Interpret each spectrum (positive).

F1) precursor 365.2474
Major:
365.2476 [C25H33O2+ precursor] / 185.1325 [C14H17+]
Moderate:
157.1013 [C12H13+] / 119.0858 [C9H11+] / 347.2367 [C25H31O+] / 143.0856 [C11H11+] / 105.0703 [C8H9+] / 95.0497 [C6H7O+] / 93.0706 [C7H9+] / 145.1012 [C11H13+] / 95.0862 [C7H11+] / 159.1169 [C12H15+] / 171.1171 [C13H15+] / 91.0548 [C7H7+] / 107.0859 [C8H11+] / 195.1167 [C15H15+] / 67.0551 [C5H7+] / 183.1169 [C14H15+] / 197.1327 [C15H17+] / 209.1327 [C16H17+] / 81.0706 [C6H9+] / 133.1013 [C10H13+]
ID: The ion is C25H33O2+. Confidence 1.00. Collision energy 27.5.

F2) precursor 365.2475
Major:
365.2478 [C25H33O2+ precursor]
Moderate:
173.1325 [C13H17+] / 119.0858 [C9H11+] / 105.0704 [C8H9+] / 93.0704 [C7H9+] / 347.2367 [C25H31O+] / 191.1431 [C13H19O+] / 131.0858 [C10H11+] / 145.1012 [C11H13+] / 121.1015 [C9H13+] / 81.0706 [C6H9+] / 95.0861 [C7H11+] / 95.0496 [C6H7O+] / 107.0858 [C8H11+] / 157.1012 [C12H13+] / 67.0551 [C5H7+] / 109.1016 [C8H13+] / 79.0551 [C6H7+] / 91.0547 [C7H7+] / 143.0856 [C11H11+] / 183.1170 [C14H15+] / 159.1172 [C12H15+]
ID: The ion is C25H33O2+. Confidence 1.00. Collision energy 27.5.

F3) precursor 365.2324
Major:
67.0551 [C5H7+] / 133.1014 [C10H13+] / 81.0706 [C6H9+] / 365.2328 [C21H33O5+ precursor] / 91.0548 [C7H7+] / 93.0704 [C7H9+] / 105.0704 [C8H9+] / 79.0549 [C6H7+] / 59.0500 [C3H7O+] / 253.1433 [C14H21O4+] / 107.0860 [C8H11+] / 109.1017 [C8H13+] / 151.1118 [C10H15O+]
Moderate:
291.1967 [C18H27O3+] / 273.1849 [C18H25O2+] / 95.0861 [C7H11+] / 119.0859 [C9H11+] / 69.0707 [C5H9+] / 55.0551 [C4H7+] / 135.0810 [C9H11O+] / 57.0343 [C3H5O+] / 145.1013 [C11H13+]
ID: The ion is C21H33O5+. Confidence 1.00. Collision energy 27.5.

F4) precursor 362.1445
Major:
137.0597 [C8H9O2+]
Moderate:
85.0290 [C4H5O2+] / 183.0652 [C9H11O4+] / 145.0497 [C6H9O4+] / 179.0338 [C9H7O4+] / 97.0288 [C5H5O2+]
Minor:
127.0390 [C6H7O3+] / 69.0343 [C4H5O+] / 81.0341 [C5H5O+] / 61.0291 [C2H5O2+] / 109.0287 [C6H5O2+] / 165.0911 [C10H13O2+] / 362.1458 [C15H24NO9+ precursor] / 57.0343 [C3H5O+] / 122.0274 / 200.1278 [C10H18NO3+] / 116.9858 / 56.9655 / 86.0970 / 91.0395 / 180.0864 / 81.0703
ID: Likely formula C15H20O9 ([M+NH4]+, ion C15H24NO9+). Confidence 0.95. Collision energy 27.5.

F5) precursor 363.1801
Major:
327.1590 [C20H23O4+] / 299.1641 [C19H23O3+]
Moderate:
69.0343 [C4H5O+] / 345.1697 [C20H25O5+] / 271.1692 [C18H23O2+]
Minor:
239.1429 [C17H19O+] / 363.1799 [C20H27O6+ precursor] / 109.1016 [C8H13+] / 231.1018 [C14H15O3+] / 317.1744 [C19H25O4+] / 257.1535 [C17H21O2+] / 284.1410 / 187.1117 [C13H15O+] / 211.1479 [C16H19+] / 189.0908 [C12H13O2+] / 81.0342 [C5H5O+] / 171.0807 [C12H11O+] / 121.0649 [C8H9O+] / 169.1012 [C13H13+] / 281.1539 [C19H21O2+] / 81.0706 [C6H9+] / 97.0655 [C6H9O+]
ID: Likely formula C20H26O6 ([M+H]+, ion C20H27O6+). Confidence 0.94. Collision energy 27.5.

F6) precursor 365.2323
Major:
365.2329 [C21H33O5+ precursor] / 95.0860 [C7H11+] / 119.0858 [C9H11+]
Moderate:
81.0705 [C6H9+] / 105.0703 [C8H9+] / 93.0704 [C7H9+] / 159.1171 [C12H15+] / 133.1014 [C10H13+] / 107.0859 [C8H11+] / 145.1012 [C11H13+] / 67.0551 [C5H7+] / 347.2213 [C21H31O4+] / 329.2109 [C21H29O3+] / 121.1014 [C9H13+] / 157.1012 [C12H13+] / 85.0291 [C4H5O2+] / 171.1165 [C13H15+] / 109.1015 [C8H13+] / 69.0342 [C4H5O+] / 131.0856 [C10H11+] / 69.0706 [C5H9+] / 147.1168 [C11H15+]
ID: The ion is C21H33O5+. Confidence 1.00. Collision energy 27.5.

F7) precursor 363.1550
Major:
204.0656 [C11H10NO3+] / 140.0707 [C7H10NO2+]
Moderate:
122.0603 [C7H8NO+] / 172.0392 [C10H6NO2+] / 206.0813 [C11H12NO3+] / 345.1074 / 345.1448 [C18H21N2O5+] / 194.0446 [C9H8NO4+]
Minor:
81.0342 [C5H5O+] / 307.1290 [C15H19N2O5+] / 94.0655 [C6H8N+] / 190.0500 [C10H8NO3+] / 161.0599 [C10H9O2+] / 331.1288 [C17H19N2O5+] / 162.0545 [C9H8NO2+] / 289.1180 [C15H17N2O4+] / 271.1082 [C15H15N2O3+] / 144.0444 [C9H6NO+] / 105.0705 [C8H9+] / 95.0496 [C6H7O+] / 81.0707 [C6H9+] / 222.0762 [C11H12NO4+]
ID: The ion is C18H23N2O6+. Confidence 0.98. Collision energy 27.5.

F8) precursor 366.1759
Major:
85.0290 [C4H5O2+] / 105.0186 [C3H5O4+] / 127.0392 [C6H7O3+]
Moderate:
87.0083 [C3H3O3+] / 145.0496 [C6H9O4+] / 69.0343 [C4H5O+] / 97.0289 [C5H5O2+] / 109.0288 [C6H5O2+] / 81.0341 [C5H5O+] / 231.0498
Minor:
159.0289 [C6H7O5+] / 99.0446 [C5H7O2+] / 249.0601 [C9H13O8+] / 55.0187 [C3H3O+] / 73.0292 [C3H5O2+] / 57.0344 [C3H5O+] / 295.1179 [C15H19O6+] / 53.0394 [C4H5+] / 61.0292 [C2H5O2+] / 71.0499 [C4H7O+] / 209.1167 / 129.0184
ID: Likely formula C15H24O9 ([M+NH4]+, ion C15H28NO9+). Confidence 1.00. Collision energy 27.5.
Chance of each structure for C15H24O9 [M+NH4]+: CCC=CCCOC1OC(COC(=O)CC(=O)O)C(O)C(O)C1O: 0.43; none of these: 0.57

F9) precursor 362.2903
Major:
71.0499 [C4H7O+] / 173.1175 [C9H17O3+] / 132.1023 / 67.0550 [C5H7+] / 155.1430 [C10H19O+] / 81.0706 [C6H9+]
Moderate:
88.0763 / 109.1018 [C8H13+] / 56.9658 / 70.0659 / 79.0551 [C6H7+] / 227.1638 / 93.0705 [C7H9+] / 277.2164 [C18H29O2+] / 256.2618 / 189.1125 [C9H17O4+] / 91.0548 [C7H7+] / 95.0862 [C7H11+] / 55.0551 [C4H7+] / 69.0343 [C4H5O+] / 123.1174 [C9H15+] / 107.0860 [C8H11+]
ID: The ion is C19H40NO5+. Confidence 0.94. Collision energy 27.5.

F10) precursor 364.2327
Major:
149.1325 [C11H17+]
Moderate:
167.1432 [C11H19O+] / 123.1171 [C9H15+] / 93.0704 [C7H9+] / 85.0291 [C4H5O2+] / 107.0859 [C8H11+] / 81.0706 [C6H9+] / 121.1013 [C9H13+]
Minor:
97.0289 [C5H5O2+] / 95.0859 [C7H11+] / 69.0343 [C4H5O+] / 67.0549 [C5H7+] / 69.0706 [C5H9+] / 79.0548 [C6H7+] / 145.0497 [C6H9O4+] / 91.0547 [C7H7+] / 109.1015 [C8H13+] / 127.0389 [C6H7O3+] / 56.9655 / 119.0854 [C9H11+] / 95.0497 [C6H7O+] / 109.0289 [C6H5O2+]
ID: Level 3: related to the [M+NH4]+ ion of 2-[(2E)-4-hydroxy-3,7-dimethylocta-2,6-dienoxy]-6-(hydroxymethyl)oxane-3,4,5-triol, CC(C)=CCC(O)C(C)=CCOC1OC(CO)C(O)C(O)C1O, with +CH2 (+14.0157 Da). Likely C17H30O7, observed as [M+NH4]+. Reads as one more CH2 (methylated form or homolog). The scaffold is a hypothesis. Collision energy 27.5.

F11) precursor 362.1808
Major:
165.0911 [C10H13O2+]
Moderate:
122.0272 / 177.0910 [C11H13O2+] / 131.0856 [C10H11+] / 85.0290 [C4H5O2+]
Minor:
159.0805 [C11H11O+] / 121.0651 [C8H9O+] / 91.0547 [C7H7+] / 187.0754 [C12H11O2+] / 97.0288 [C5H5O2+] / 183.1013 [C10H15O3+] / 69.0343 [C4H5O+] / 149.0961 [C10H13O+] / 76.0222 / 123.0441 [C7H7O2+] / 165.0547 [C9H9O3+] / 117.0702 [C9H9+] / 109.1015 [C8H13+] / 105.0704 [C8H9+] / 105.0009 / 137.0960 [C9H13O+] / 161.0958 [C11H13O+]
ID: Likely formula C16H24O8 ([M+NH4]+, ion C16H28NO8+). Confidence 0.91. Collision energy 27.5.
Chance of each structure for C16H24O8 [M+NH4]+: CC(C)c1cc(O)c(CO)cc1OC1OC(CO)C(O)C(O)C1O (in silico): 0.14; none of these: 0.86

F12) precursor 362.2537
Major:
362.2536 [C18H36NO6+ precursor]
Moderate:
280.2271 [C17H30NO2+] / 344.2431 [C18H34NO5+] / 326.2329 [C18H32NO4+]
Minor:
60.0453 [C2H6NO+] / 264.2321 [C17H30NO+] / 67.0551 [C5H7+] / 86.0971 [C5H12N+] / 81.0706 [C6H9+] / 95.0860 [C7H11+] / 298.2376 [C17H32NO3+] / 93.0704 [C7H9+] / 72.0814 [C4H10N+] / 79.0549 [C6H7+] / 282.2427 [C17H32NO2+] / 236.2007 [C15H26NO+] / 70.0659 [C4H8N+] / 91.0548 [C7H7+] / 282.2067 [C16H28NO3+] / 84.0815 [C5H10N+] / 69.0707 [C5H9+] / 262.2161
ID: Likely formula C18H35NO6 ([M+H]+, ion C18H36NO6+). Confidence 0.92. Collision energy 27.5.

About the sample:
Study organism: Causonis japonica
Acquired on: Q Exactive
Project: Reference metabolome of Causonis japonica, several tissues, redundant spectra removed
